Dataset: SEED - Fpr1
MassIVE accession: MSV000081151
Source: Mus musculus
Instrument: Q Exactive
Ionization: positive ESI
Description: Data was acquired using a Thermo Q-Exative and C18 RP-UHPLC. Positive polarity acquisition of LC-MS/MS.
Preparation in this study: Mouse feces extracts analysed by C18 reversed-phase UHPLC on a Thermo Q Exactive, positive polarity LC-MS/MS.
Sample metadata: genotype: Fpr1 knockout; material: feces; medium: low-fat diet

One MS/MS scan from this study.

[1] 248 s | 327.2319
{(327.231 100) C22H31O2+ (precursor),(253.195 69) C19H25+ (C3H6O2 lost),(159.117 29) C12H15+,(95.086 15) C7H11+,(121.101 14) C9H13+,(81.070 13) C6H9+,(133.101 13) C10H13+,(105.070 11) C8H9+,(67.055 11) C5H7+,(147.117 11) C11H15+,(171.117 11) C13H15+,(309.218 10),(119.085 10) C9H11+,(116.071 10),(291.194 9),(93.070 9) C7H9+,(131.086 8) C10H11+,(185.133 8) C14H17+}

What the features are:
1 (327.2319): The ion is C22H31O2+. (p = 0.99)
